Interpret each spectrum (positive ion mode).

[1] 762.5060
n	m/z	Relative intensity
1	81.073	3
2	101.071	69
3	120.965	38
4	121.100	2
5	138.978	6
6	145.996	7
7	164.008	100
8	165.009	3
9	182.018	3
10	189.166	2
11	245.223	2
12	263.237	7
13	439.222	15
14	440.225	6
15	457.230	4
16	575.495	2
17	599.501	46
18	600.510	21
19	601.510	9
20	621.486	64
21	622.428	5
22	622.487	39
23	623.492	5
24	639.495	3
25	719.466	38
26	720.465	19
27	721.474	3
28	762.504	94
Ion C41H74NNaO8P+, likely [M+Na]+ of C41H74NO8P; structure open. Retention time: 11.8 min.
Assigned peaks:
  138.978: C2H4O5P+
  145.996: C2H6NNaO3P+
  164.008: C2H8NNaO4P+
  263.237: C18H31O+
  622.487: C35H70NNaO4P+
  719.466: C39H69NaO8P+
  762.504: C41H74NNaO8P+ precursor

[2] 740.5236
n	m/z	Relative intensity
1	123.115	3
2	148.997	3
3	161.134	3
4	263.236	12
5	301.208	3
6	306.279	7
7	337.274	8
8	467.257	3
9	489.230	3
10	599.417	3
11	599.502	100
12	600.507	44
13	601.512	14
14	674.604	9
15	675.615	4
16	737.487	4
[M+H]+ of PE 36:4, C41H74NO8P (rule-based lipid annotation). Retention time: 13.0 min.
Assigned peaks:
  263.236: C18H31O+
  306.279: C20H36NO+
  337.274: C21H37O3+
  599.502: C39H67O4+

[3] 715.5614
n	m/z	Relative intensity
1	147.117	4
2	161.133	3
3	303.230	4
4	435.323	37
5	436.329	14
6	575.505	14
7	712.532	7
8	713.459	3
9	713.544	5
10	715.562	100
No confident match or formula. Retention time: 12.6 min.

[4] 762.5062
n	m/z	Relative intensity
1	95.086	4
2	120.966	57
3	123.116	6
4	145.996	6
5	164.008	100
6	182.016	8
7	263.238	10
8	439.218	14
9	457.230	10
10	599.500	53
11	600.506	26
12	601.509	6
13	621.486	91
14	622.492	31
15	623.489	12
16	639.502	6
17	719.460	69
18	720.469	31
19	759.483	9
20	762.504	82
Ion C41H74NNaO8P+, likely [M+Na]+ of C41H74NO8P; structure open. Likely class: Glycerophospholipids. Retention time: 13.0 min.
Assigned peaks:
  95.086: C7H11+
  123.116: C9H15+
  145.996: C2H6NNaO3P+
  164.008: C2H8NNaO4P+
  263.238: C18H31O+
  439.218: C21H37NaO6P+
  719.460: C39H69NaO8P+
  762.504: C41H74NNaO8P+ precursor

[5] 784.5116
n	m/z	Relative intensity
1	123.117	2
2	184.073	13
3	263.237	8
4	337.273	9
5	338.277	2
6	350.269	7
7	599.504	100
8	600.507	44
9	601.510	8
Fragments are those of a phosphatidylserine. Mass fits PS 36:4, C42H74NO10P, as [M+H]+. Retention time: 13.2 min.
Assigned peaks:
  263.237: C18H31O+
  337.273: C21H37O3+
  350.269: C21H36NO3+
  599.504: C39H67O4+

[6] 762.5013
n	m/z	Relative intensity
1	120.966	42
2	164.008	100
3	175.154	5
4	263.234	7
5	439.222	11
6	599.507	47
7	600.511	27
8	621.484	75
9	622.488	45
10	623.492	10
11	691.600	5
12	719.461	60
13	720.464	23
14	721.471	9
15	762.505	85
Ion C41H74NNaO8P+, likely [M+Na]+ of C41H74NO8P; structure open. Likely class: Glycerophospholipids. Retention time: 12.4 min.
Assigned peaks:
  599.507: C39H67O4+
  719.461: C39H69NaO8P+
  762.505: C41H74NNaO8P+ precursor

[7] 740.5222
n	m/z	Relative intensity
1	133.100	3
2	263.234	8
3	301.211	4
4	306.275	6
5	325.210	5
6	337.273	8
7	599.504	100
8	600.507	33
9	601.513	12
Level 3: PE 36:4 | C41H74NO8P | [M+H]+. Retention time: 12.4 min.
Assigned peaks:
  263.234: C18H31O+
  306.275: C20H36NO+
  337.273: C21H37O3+
  599.504: C39H67O4+

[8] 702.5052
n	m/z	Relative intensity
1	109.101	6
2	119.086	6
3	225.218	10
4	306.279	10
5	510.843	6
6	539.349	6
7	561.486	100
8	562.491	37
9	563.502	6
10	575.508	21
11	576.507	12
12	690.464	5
[M+H]+ of PE 33:2, C38H72NO8P (rule-based lipid annotation). Retention time: 12.1 min.
Assigned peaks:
  109.101: C8H13+
  119.086: C9H11+
  225.218: C15H29O+
  306.279: C20H36NO+
  561.486: C36H65O4+
  563.502: C36H67O4+

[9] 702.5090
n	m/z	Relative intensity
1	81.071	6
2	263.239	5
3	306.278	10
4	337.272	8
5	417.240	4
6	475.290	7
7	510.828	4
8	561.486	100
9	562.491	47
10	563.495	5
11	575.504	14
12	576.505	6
Ion C38H73NO8P+, likely [M+H]+ of C38H72NO8P; structure open. Retention time: 12.2 min.
Assigned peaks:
  306.278: C20H36NO+
  337.272: C21H37O3+
  417.240: C21H38O6P+
  561.486: C36H65O4+
  575.504: C37H67O4+

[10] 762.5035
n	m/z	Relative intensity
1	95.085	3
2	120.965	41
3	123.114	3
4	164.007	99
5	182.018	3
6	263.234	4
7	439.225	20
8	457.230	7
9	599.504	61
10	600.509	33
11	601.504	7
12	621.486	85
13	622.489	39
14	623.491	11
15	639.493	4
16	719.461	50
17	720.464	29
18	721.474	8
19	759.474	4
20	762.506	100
Ion C41H74NNaO8P+, likely [M+Na]+ of C41H74NO8P; structure open. Likely class: Glycerophospholipids. Retention time: 13.0 min.
Assigned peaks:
  164.007: C2H8NNaO4P+
  719.461: C39H69NaO8P+
  762.506: C41H74NNaO8P+ precursor

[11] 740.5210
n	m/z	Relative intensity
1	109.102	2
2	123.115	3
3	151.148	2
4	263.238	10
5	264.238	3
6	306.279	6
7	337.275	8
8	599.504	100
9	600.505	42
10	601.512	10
phosphatidylethanolamine; PE 36:4; C41H74NO8P; [M+H]+. Retention time: 11.8 min.
Assigned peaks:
  263.238: C18H31O+
  306.279: C20H36NO+
  599.504: C39H67O4+

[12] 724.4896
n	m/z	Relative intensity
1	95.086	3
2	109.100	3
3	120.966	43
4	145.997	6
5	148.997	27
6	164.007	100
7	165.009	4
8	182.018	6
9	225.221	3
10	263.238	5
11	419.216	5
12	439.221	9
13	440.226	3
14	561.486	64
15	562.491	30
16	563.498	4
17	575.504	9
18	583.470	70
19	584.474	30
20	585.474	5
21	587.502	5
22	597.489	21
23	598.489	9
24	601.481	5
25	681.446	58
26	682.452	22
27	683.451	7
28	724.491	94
Ion C38H72NNaO8P+, likely [M+Na]+ of C38H72NO8P; structure open. Likely class: Glycerophospholipids. Retention time: 13.1 min.
Assigned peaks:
  145.997: C2H6NNaO3P+
  148.997: C2H7NaO4P+
  164.007: C2H8NNaO4P+
  182.018: C2H10NNaO5P+
  263.238: C18H31O+
  439.221: C21H37NaO6P+
  587.502: C36H68NaO4+
  601.481: C36H66NaO5+
  681.446: C36H67NaO8P+
  724.491: C38H72NNaO8P+ precursor

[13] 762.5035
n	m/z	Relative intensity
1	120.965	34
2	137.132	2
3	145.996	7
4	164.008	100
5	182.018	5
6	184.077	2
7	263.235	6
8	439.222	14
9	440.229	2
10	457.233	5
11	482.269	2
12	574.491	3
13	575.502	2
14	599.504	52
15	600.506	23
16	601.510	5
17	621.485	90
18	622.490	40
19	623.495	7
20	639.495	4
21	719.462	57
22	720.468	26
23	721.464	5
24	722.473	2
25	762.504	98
Ion C41H74NNaO8P+, likely [M+Na]+ of C41H74NO8P; structure open. Likely class: Glycerophospholipids. Retention time: 13.1 min.
Assigned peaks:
  145.996: C2H6NNaO3P+
  164.008: C2H8NNaO4P+
  182.018: C2H10NNaO5P+
  719.462: C39H69NaO8P+
  762.504: C41H74NNaO8P+ precursor

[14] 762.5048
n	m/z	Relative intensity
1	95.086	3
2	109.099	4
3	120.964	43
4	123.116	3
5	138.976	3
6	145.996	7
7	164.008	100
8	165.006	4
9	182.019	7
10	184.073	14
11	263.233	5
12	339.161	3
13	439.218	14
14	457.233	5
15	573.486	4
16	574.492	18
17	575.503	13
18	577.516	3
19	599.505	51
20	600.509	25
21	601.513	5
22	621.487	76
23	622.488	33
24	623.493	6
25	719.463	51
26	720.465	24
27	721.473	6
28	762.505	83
Composition C41H74NNaO8P+; not identified further. Likely class: Glycerophospholipids. Retention time: 13.2 min.
Assigned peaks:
  145.996: C2H6NNaO3P+
  164.008: C2H8NNaO4P+
  263.233: C16H32NaO+
  599.505: C39H67O4+
  719.463: C39H69NaO8P+
  762.505: C41H74NNaO8P+ precursor

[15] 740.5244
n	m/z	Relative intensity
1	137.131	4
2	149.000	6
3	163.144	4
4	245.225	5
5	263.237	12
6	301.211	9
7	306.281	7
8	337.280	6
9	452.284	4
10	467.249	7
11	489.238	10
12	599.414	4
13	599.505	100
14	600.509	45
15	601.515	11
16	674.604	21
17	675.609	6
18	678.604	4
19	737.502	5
Lipid: PE 36:4 (C41H74NO8P, [M+H]+). Retention time: 13.0 min.
Assigned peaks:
  137.131: C10H17+
  149.000: C4H6O4P+
  245.225: C18H29+
  263.237: C18H31O+
  306.281: C20H36NO+
  599.505: C39H67O4+

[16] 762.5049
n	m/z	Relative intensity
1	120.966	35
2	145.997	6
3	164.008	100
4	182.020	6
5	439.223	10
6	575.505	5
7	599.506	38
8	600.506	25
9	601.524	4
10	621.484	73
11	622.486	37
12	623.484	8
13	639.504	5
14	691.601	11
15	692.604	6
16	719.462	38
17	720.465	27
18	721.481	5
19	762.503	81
Ion C41H74NNaO8P+, likely [M+Na]+ of C41H74NO8P; structure open. Likely class: Glycerophospholipids. Retention time: 12.4 min.
Assigned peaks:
  145.997: C2H6NNaO3P+
  164.008: C2H8NNaO4P+
  575.505: C37H67O4+
  599.506: C39H67O4+
  719.462: C39H69NaO8P+
  762.503: C41H74NNaO8P+ precursor

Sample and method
Source given for the study: food metagenome
Instrument: maXis
This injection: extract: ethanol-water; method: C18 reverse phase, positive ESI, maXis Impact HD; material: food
Dataset: GFOP - Food - Plate1-26;28
Tags: Food, Global FoodOmics, GFOP, Beverage
Accession: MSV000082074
